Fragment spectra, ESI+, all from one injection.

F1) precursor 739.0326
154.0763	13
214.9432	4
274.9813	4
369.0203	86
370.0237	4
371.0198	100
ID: Unassigned. tR 259 s.

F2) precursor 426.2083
89.0590	3
105.0326	34 "C7H5O+"
113.0586	21 "C6H9O2+"
133.0847	4
149.0584	100 "C9H9O2+"
199.0946	70 "C10H15O4+"
243.1206	11 "C12H19O5+ (C9H13NO3 lost)"
254.1152	8
287.1461	36 "C14H23O6+ (C7H9NO2 lost)"
409.1819	4
ID: Likely formula C21H28O8 ([M+NH4]+, ion C21H32NO8+). Class: Benzene and substituted derivatives. Estimated probability 0.85. tR 262 s.

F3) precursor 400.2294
113.0587	100 "C6H9O2+"
121.0637	5 "C8H9O+"
154.0764	4
155.0797	7
277.9825	4
372.0240	25
ID: Likely formula C20H30O7 ([M+NH4]+, ion C20H34NO7+). Class: Phenol ethers. Estimated probability 0.97. tR 263 s.
Candidates for C20H30O7 [M+NH4]+, with the chance of each: C=C(C)C(=O)OCCOCCOCCOCCOCCOc1ccccc1 (47%); not listed (53%)

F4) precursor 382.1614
89.0590	17
105.0326	18 "C7H5O+"
113.0589	4 "C6H9O2+"
133.0849	27
149.0586	100 "C9H9O2+"
159.1154	4 "C12H15+"
187.1102	11 "C13H15O+ (C9H9NO4 lost)"
188.1052	4
214.1215	4 "C14H16NO+ (C8H8O4 lost)"
215.1051	23 "C14H15O2+ (C8H9NO3 lost)"
232.1314	19 "C14H18NO2+ (C8H6O3 lost)"
260.1257	10 "C15H18NO3+ (C7H6O2 lost)"
365.1928	22
382.1615	12 "C22H24NO5+ precursor"
ID: Ion formula probably C22H24NO5+. Estimated probability 0.68. tR 267 s.

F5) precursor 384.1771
105.0326	61 "C7H5O+"
113.0588	7 "C6H9O2+"
134.0952	8 "C9H12N+"
145.0873	5
146.0951	6 "C10H12N+"
149.0585	68 "C9H9O2+"
158.0952	12 "C11H12N+"
172.1106	15 "C12H14N+"
173.1185	64 "C12H15N+•"
174.0898	12 "C11H12NO+"
176.1054	9 "C11H14NO+"
178.1210	3
188.1053	8 "C12H14NO+ (C10H12O4 lost)"
190.1210	18 "C12H16NO+ (C10H10O4 lost)"
200.1052	84 "C13H14NO+ (C9H12O4 lost)"
205.1214	3
206.1158	6 "C12H16NO2+ (C10H10O3 lost)"
216.1004	7 "C13H14NO2+ (C9H12O3 lost)"
216.1365	6 "C14H18NO+ (C8H8O4 lost)"
217.1079	45 "C13H15NO2+•"
218.1158	100 "C13H16NO2+ (C9H10O3 lost)"
234.1469	9 "C14H20NO2+ (C8H6O3 lost)"
244.1311	11 "C15H18NO2+ (C7H8O3 lost)"
261.1824	6
262.1414	83 "C15H20NO3+ (C7H6O2 lost)"
384.1770	92 "C22H26NO5+ precursor"
ID: Composition C22H26NO5+; not identified further. Estimated probability 0.92. tR 273 s.

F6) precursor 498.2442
105.0325	100 "C7H5O+"
123.0428	4
135.0427	28 "C8H7O2+"
173.0945	49 "C12H13O+"
179.0685	65 "C10H11O3+"
313.1400	13 "C19H21O4+ (C9H15NO3 lost)"
ID: Composition C28H36NO7+; not identified further. Class: Benzene and substituted derivatives. Estimated probability 0.99. tR 274 s.

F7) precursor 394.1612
105.0326	100 "C7H5O+"
108.0797	3
109.0638	18 "C7H9O+"
118.0640	4 "C8H8N+"
135.0792	4 "C9H11O+"
136.0745	99 "C8H10NO+"
176.0690	3
188.1053	10 "C12H14NO+"
226.1207	6 "C15H16NO+ (C8H8O4 lost)"
227.0816	4
244.1311	7 "C15H18NO2+ (C8H6O3 lost)"
254.1150	5 "C16H16NO2+ (C7H8O3 lost)"
272.1255	36 "C16H18NO3+ (C7H6O2 lost)"
376.1512	50 "C23H22NO4+ (H2O lost)"
394.1614	56 "C23H24NO5+ precursor"
ID: Composition C23H24NO5+; not identified further. Class: Benzene and substituted derivatives. Estimated probability 0.98. tR 275 s.

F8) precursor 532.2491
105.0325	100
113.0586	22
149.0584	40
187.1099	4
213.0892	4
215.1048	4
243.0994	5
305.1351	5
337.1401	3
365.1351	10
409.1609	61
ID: Not annotated. tR 275 s.

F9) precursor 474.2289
85.0641	15 "C5H9O+"
87.0433	10 "C4H7O2+"
113.0586	43 "C6H9O2+"
143.0690	100 "C7H11O3+"
181.0842	10 "C10H13O3+"
211.0946	66 "C11H15O4+"
229.1050	7 "C11H17O5+"
283.1510	6 "C15H23O5+ (C7H13NO5 lost)"
371.1666	5 "C18H27O8+ (C4H9NO2 lost)"
439.1921	7 "C22H31O9+ (H2O + NH3 lost)"
ID: Likely formula C22H32O10 ([M+NH4]+, ion C22H36NO10+). Class: Carboxylic acids and derivatives. Estimated probability 0.95. tR 278 s.
Candidates for C22H32O10 [M+NH4]+, with the chance of each: C=C(C)C(=O)OCC(O)COC(=O)C1CCCCC1C(=O)OCC(O)COC(=O)C(=C)C (16%); C=C(C)C(=O)OCC(O)COC(=O)C1CCC(C(=O)OCC(O)COC(=O)C(=C)C)CC1 (12%); C=C(C)C(=O)OCC(O)COC(=O)C(=C)CC(C)(C)C(=O)OCC(O)COC(=O)C(=C)C (9%); not listed (63%)

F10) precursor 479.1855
87.0433	13 "C4H7O2+"
143.0690	100 "C7H11O3+"
211.0946	11 "C11H15O4+"
229.1050	20 "C11H17O5+"
251.0866	7 "C11H16NaO5+"
337.1225	20 "C15H22NaO7+ (C7H10O3 lost)"
371.1668	8 "C18H27O8+ (C4H5NaO2 lost)"
479.1828	60 "C22H32NaO10+ precursor"
ID: Likely formula C22H32O10 ([M+Na]+, ion C22H32NaO10+). Estimated probability 0.99. tR 279 s.
Candidates for C22H32O10 [M+Na]+, with the chance of each: C=C(C)C(=O)OCC(O)COC(=O)C1CCCCC1C(=O)OCC(O)COC(=O)C(=C)C (8%); C=C(C)C(=O)OCC(O)COC(=O)C1CCC(C(=O)OCC(O)COC(=O)C(=C)C)CC1 (4%); C=C(C)C(=O)OCC(O)COC(=O)C(=C)CC(C)(C)C(=O)OCC(O)COC(=O)C(=C)C (3%); not listed (85%)

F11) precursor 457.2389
87.0433	5 "C4H7O2+"
97.0639	8 "C6H9O+"
115.0743	54 "C6H11O2+"
143.0690	72 "C7H11O3+"
211.0946	100 "C11H15O4+"
285.1666	5 "C15H25O5+ (C8H12O4 lost)"
371.2031	6 "C19H31O7+ (C4H6O2 lost)"
ID: Composition C23H37O9+; not identified further. Another ion of the same compound would help confirm this. Estimated probability 0.94. tR 282 s.

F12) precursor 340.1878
91.0534	6 "C7H7+"
158.0950	4 "C11H12N+ (C10H14O3 lost)"
159.1028	2
174.0896	2
186.0896	6 "C12H12NO+ (C9H14O2 lost)"
187.0974	26 "C12H13NO+•"
204.1001	31 "C12H14NO2+ (C9H12O lost)"
205.1079	59 "C12H15NO2+•"
218.1157	3 "C13H16NO2+ (C8H10O lost)"
249.1334	5
250.1566	6 "C18H20N+ (C3H6O3 lost)"
278.1511	25 "C19H20NO+ (C2H6O2 lost)"
295.1535	7 "C19H21NO2+•"
296.1614	60 "C19H22NO2+ (C2H4O lost)"
312.1923	2
322.1769	2
340.1878	100 "C21H26NO3+ precursor"
ID: Composition C21H26NO3+; not identified further. Estimated probability 0.98. tR 284 s.

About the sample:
Organism: Homo sapiens
Mass spectrometer: Q Exactive
Preparation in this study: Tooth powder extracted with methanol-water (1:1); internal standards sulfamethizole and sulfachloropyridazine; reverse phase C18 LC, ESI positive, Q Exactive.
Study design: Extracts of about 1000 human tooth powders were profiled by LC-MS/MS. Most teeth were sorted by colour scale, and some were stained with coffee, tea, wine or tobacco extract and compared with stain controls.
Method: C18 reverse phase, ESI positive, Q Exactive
Extract: methanol-water (1:1)
Material: tooth powder
Clinical group: no disease reported
Data set: phase2 1000 teeth
Keywords: Teeth, Stains
Accession: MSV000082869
